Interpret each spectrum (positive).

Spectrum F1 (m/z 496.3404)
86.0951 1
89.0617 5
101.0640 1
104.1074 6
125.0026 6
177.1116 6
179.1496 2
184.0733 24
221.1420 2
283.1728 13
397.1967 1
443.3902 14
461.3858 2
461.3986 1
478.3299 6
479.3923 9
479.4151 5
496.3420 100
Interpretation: Fragments are those of a lysophosphatidylcholine. Mass fits LPC 16:0, C24H50NO7P, as [M+H]+. RT = 3.2 min.
Peaks: 496.3420: precursor; 478.3299: C24H49NO6P+ (loss of H2O); 184.0733: C5H15NO4P+; 104.1074: C5H14NO+

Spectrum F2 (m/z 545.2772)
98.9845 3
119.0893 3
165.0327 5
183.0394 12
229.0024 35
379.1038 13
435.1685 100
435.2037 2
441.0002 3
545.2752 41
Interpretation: Unassigned. RT = 3.2 min

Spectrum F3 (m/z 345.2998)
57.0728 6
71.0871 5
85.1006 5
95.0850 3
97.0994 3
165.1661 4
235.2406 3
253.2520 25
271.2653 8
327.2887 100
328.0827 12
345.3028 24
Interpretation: The ion is C20H41O4+. Confidence 1.00. RT = 3.2 min.
Peaks: 345.3028: precursor; 327.2887: C20H39O3+ (loss of H2O); 271.2653: C17H35O2+ (loss of C3H6O2); 253.2520: C17H33O+ (loss of C3H8O3); 85.1006: C6H13+

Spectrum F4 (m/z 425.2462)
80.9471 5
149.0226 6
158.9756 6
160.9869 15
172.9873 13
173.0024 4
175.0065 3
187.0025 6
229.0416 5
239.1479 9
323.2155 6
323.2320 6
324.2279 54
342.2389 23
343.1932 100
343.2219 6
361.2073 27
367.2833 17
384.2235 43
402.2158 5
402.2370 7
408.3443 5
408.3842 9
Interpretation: Not annotated. RT = 3.3 min

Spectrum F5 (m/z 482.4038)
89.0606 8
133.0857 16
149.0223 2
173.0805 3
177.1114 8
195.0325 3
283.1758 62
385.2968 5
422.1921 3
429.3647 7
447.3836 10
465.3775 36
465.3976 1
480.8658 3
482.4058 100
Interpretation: C25H56NO7+; most likely C25H52O7 as [M+NH4]+. No structure assigned. Likely class: Organooxygen compounds. Confidence 0.92. RT = 3.6 min.
Peaks: 482.4058: precursor; 465.3775: C25H53O7+ (loss of NH3); 283.1758: C12H27O7+; 173.0805: C8H13O4+
Possible structures for C25H52O7 [M+NH4]+ (probability): 0.20 CCCCCCCCCCCCCOCCOCCOCCOCCOCCOCCO; 0.10 CCCCCCCCCCCC(C)OCCOCCOCCOCCOCCOCCO (in silico); 0.70 something else

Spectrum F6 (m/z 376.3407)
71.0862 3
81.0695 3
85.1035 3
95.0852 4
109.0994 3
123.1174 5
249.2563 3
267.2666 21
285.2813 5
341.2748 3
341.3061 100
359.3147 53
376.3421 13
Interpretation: C21H46NO4+; most likely C21H42O4 as [M+NH4]+. No structure assigned. Likely class: Glycerolipids. Confidence 1.00. RT = 3.8 min.
Peaks: 376.3421: precursor; 359.3147: C21H43O4+ (loss of NH3); 341.3061: C21H41O3+ (loss of H2O + NH3); 285.2813: C18H37O2+ (loss of C3H9NO2); 267.2666: C18H35O+; 123.1174: C9H15+; 95.0852: C7H11+

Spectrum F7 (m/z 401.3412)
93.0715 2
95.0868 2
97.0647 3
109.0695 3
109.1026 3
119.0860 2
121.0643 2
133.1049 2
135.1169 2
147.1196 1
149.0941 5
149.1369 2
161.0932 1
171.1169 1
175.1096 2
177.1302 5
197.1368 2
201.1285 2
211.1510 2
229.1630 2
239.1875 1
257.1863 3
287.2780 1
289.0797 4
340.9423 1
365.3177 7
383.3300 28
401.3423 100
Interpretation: The ion is C27H45O2+. Likely class: Steroids and steroid derivatives. Confidence 1.00. RT = 3.8 min.
Peaks: 401.3423: precursor; 383.3300: C27H43O+ (loss of H2O); 201.1285: C14H17O+; 171.1169: C13H15+; 135.1169: C10H15+; 121.0643: C8H9O+; 119.0860: C9H11+; 97.0647: C6H9O+; 95.0868: C7H11+
Possible structures for C27H44O2 [M+H]+ (probability): 0.27 alfacalcidol, C=C1C(=CC=C2CCCC3(C)C2CCC3C(C)CCCC(C)C)CC(O)CC1O; 0.05 cholesta-5,7-dien-3beta,25-diol, CC(CCCC(C)(C)O)C1CCC2C3=CC=C4CC(O)CCC4(C)C3CCC21C; 0.04 7-alpha-hydroxy-4-cholesten-3-one, CC(C)CCCC(C)C1CCC2C3C(O)CC4=CC(=O)CCC4(C)C3CCC12C; 0.03 7alpha-Hydroxy-4-cholesten-3-one, CC(C)CCCC(C)C1CCC2C3C(O)C=C4CC(=O)CCC4(C)C3CCC12C; 0.61 something else

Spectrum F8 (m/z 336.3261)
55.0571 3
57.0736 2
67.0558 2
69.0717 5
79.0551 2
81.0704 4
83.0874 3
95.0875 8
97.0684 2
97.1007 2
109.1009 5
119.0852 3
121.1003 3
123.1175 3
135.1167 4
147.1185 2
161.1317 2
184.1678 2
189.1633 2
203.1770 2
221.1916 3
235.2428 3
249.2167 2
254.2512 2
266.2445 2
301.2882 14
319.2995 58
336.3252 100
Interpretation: The ion is C22H42NO+. Confidence 0.99. RT = 4.0 min.
Peaks: 336.3252: precursor; 319.2995: C22H39O+ (loss of NH3); 301.2882: C22H37+ (loss of H2O + NH3); 235.2428: C17H31+; 221.1916: C15H25O+; 161.1317: C12H17+; 135.1167: C10H15+; 123.1175: C9H15+; 121.1003: C9H13+; 119.0852: C9H11+; 109.1009: C8H13+; 81.0704: C6H9+

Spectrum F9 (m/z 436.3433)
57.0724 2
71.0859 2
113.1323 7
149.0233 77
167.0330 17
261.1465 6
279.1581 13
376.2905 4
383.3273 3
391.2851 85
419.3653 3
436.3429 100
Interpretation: C26H46NO4+; most likely C26H42O4 as [M+NH4]+. No structure assigned. Likely class: Benzene and substituted derivatives. Confidence 0.94. RT = 4.1 min.
Peaks: 436.3429: precursor; 391.2851: C24H39O4+ (loss of C2H7N); 279.1581: C16H23O4+; 167.0330: C8H7O4+; 149.0233: C8H5O3+; 113.1323: C8H17+

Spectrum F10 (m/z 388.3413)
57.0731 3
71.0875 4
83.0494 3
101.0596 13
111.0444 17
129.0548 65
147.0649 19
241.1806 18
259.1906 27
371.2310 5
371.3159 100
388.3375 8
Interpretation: The ion is C22H46NO4+. Likely class: Fatty Acyls. Confidence 1.00. RT = 4.3 min.
Peaks: 371.3159: C22H43O4+ (loss of NH3); 259.1906: C14H27O4+; 147.0649: C6H11O4+; 129.0548: C6H9O3+; 111.0444: C6H7O2+; 101.0596: C5H9O2+

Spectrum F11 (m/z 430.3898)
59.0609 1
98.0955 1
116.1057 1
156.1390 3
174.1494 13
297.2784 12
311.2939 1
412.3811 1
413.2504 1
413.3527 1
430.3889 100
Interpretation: C25H52NO4+; most likely C25H51NO4 as [M+H]+. No structure assigned. Confidence 0.98. RT = 4.4 min.
Peaks: 430.3889: precursor; 412.3811: C25H50NO3+ (loss of H2O); 311.2939: C20H39O2+; 297.2784: C19H37O2+; 174.1494: C9H20NO2+; 156.1390: C9H18NO+; 98.0955: C6H12N+
Possible structures for C25H51NO4 [M+H]+ (probability): 0.17 CCCCCCCCCCCCCCCC(=O)OC(C)CN(CC(C)O)CC(C)O (in silico); 0.83 something else

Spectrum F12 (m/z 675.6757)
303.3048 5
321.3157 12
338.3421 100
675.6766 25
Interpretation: The ion is C44H87N2O2+. Confidence 0.98. RT = 4.6 min.
Peaks: 675.6766: precursor; 338.3421: C22H44NO+; 321.3157: C22H41O+; 303.3048: C22H39+

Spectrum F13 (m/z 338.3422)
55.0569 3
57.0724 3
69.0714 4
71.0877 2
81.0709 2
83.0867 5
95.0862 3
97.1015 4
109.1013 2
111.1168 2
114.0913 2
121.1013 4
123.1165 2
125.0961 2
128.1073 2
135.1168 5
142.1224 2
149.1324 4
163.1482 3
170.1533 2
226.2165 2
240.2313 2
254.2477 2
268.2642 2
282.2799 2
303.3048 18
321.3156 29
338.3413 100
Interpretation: C22H43NO, seen as [M+H]+: FA 22:1 amide. Class: fatty acid amide. RT = 4.6 min.
Peaks: 338.3413: precursor; 321.3156: C22H41O+ (loss of NH3); 303.3048: C22H39+ (loss of H2O + NH3); 282.2799: C18H36NO+ (loss of C4H8); 268.2642: C17H34NO+ (loss of C5H10); 254.2477: C16H32NO+ (loss of C6H12); 240.2313: C15H30NO+ (loss of C7H14); 226.2165: C14H28NO+; 170.1533: C10H20NO+; 163.1482: C12H19+; 149.1324: C11H17+; 142.1224: C8H16NO+; 135.1168: C10H15+; 128.1073: C7H14NO+; 125.0961: C8H13O+; 123.1165: C9H15+; 121.1013: C9H13+; 114.0913: C6H12NO+; 111.1168: C8H15+; 109.1013: C8H13+; 97.1015: C7H13+; 95.0862: C7H11+; 83.0867: C6H11+; 81.0709: C6H9+

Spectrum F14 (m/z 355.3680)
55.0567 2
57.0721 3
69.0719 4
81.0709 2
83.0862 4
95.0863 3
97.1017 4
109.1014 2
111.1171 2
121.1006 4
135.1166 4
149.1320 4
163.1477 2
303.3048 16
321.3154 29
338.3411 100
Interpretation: Ion formula probably C22H47N2O+. Confidence 0.81. RT = 4.6 min.
Peaks: 338.3411: C22H44NO+ (loss of NH3); 135.1166: C10H15+; 97.1017: C7H13+; 83.0862: C6H11+

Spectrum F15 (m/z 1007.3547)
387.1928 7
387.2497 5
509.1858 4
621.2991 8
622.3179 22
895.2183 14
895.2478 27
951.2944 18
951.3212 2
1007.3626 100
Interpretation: No confident match or formula. RT = 4.8 min

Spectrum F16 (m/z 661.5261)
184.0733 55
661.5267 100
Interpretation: C36H74N2O6P+; most likely C36H73N2O6P as [M+H]+. No structure assigned. Likely class: Sphingolipids. Confidence 0.99. RT = 4.8 min.
Peaks: 661.5267: precursor; 184.0733: C5H15NO4P+

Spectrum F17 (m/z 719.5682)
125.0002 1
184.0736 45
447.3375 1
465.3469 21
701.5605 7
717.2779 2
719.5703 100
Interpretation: C39H80N2O7P+; most likely C39H79N2O7P as [M+H]+. No structure assigned. Confidence 0.92. RT = 4.9 min.
Peaks: 719.5703: precursor; 701.5605: C39H78N2O6P+ (loss of H2O); 465.3469: C23H50N2O5P+; 184.0736: C5H15NO4P+

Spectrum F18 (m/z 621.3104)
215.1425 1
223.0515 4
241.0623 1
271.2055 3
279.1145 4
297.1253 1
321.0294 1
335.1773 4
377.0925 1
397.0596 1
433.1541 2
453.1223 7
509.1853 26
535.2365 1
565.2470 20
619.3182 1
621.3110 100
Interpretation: C33H51O7P2+; most likely C33H50O7P2 as [M+H]+. No structure assigned. Likely class: Benzene and substituted derivatives. Confidence 0.93. RT = 5.0 min.
Peaks: 621.3110: precursor; 565.2470: C29H43O7P2+ (loss of C4H8); 509.1853: C25H35O7P2+; 453.1223: C21H27O7P2+; 433.1541: C19H31O7P2+; 397.0596: C17H19O7P2+; 271.2055: C19H27O+; 223.0515: C11H12O3P+; 215.1425: C15H19O+
Possible structures for C33H50O7P2 [M+H]+ (probability): 0.30 CC(C)(C)c1ccc(OP2OCC3(CO2)COP(=O)(Oc2ccc(C(C)(C)C)cc2C(C)(C)C)OC3)c(C(C)(C)C)c1; 0.04 CC(C)(C)c1ccc(OP2(=O)OCC3(CO2)COP(=O)(c2ccc(C(C)(C)C)cc2C(C)(C)C)OC3)c(C(C)(C)C)c1 (in silico); 0.66 something else

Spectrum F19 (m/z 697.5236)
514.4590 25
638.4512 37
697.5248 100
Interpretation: Lipid SM 32:1;O2 (C37H75N2O6P, [M+Na]+); chains and positions are not fixed. Confidence 0.97. RT = 5.2 min.
Peaks: 697.5248: precursor; 638.4512: C34H66NNaO6P+ (loss of C3H9N)

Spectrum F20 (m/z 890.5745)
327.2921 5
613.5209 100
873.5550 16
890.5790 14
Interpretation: C46H85NO13P+; most likely C46H81O13P as [M+NH4]+. No structure assigned. Likely class: Glycerophospholipids. Confidence 0.99. RT = 5.6 min.
Peaks: 890.5790: precursor; 873.5550: C46H82O13P+ (loss of NH3); 613.5209: C40H69O4+

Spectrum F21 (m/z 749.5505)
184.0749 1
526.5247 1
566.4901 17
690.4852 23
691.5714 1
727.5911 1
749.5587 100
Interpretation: C41H79N2NaO6P+; most likely C41H79N2O6P as [M+Na]+. No structure assigned. Likely class: Sphingolipids. Confidence 0.99. RT = 5.7 min.
Peaks: 749.5587: precursor; 690.4852: C38H70NNaO6P+ (loss of C3H9N)

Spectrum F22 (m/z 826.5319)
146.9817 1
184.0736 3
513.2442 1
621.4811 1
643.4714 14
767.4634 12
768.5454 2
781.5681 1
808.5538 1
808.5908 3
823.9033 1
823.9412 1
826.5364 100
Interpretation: C46H78NNaO8P+; most likely C46H78NO8P as [M+Na]+. No structure assigned. Likely class: Glycerophospholipids. Confidence 0.98. RT = 5.7 min.
Peaks: 826.5364: precursor; 767.4634: C43H69NaO8P+ (loss of C3H9N)

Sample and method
Sample origin: Homo sapiens
Study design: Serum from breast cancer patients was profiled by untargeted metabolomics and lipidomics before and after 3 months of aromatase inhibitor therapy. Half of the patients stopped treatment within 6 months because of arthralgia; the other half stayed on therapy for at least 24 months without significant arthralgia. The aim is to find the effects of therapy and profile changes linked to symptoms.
Time: baseline
Material: serum
Treatment: before aromatase inhibitor therapy
Method: positive mode
Clinical group: no significant arthralgia, stayed on therapy
Dataset: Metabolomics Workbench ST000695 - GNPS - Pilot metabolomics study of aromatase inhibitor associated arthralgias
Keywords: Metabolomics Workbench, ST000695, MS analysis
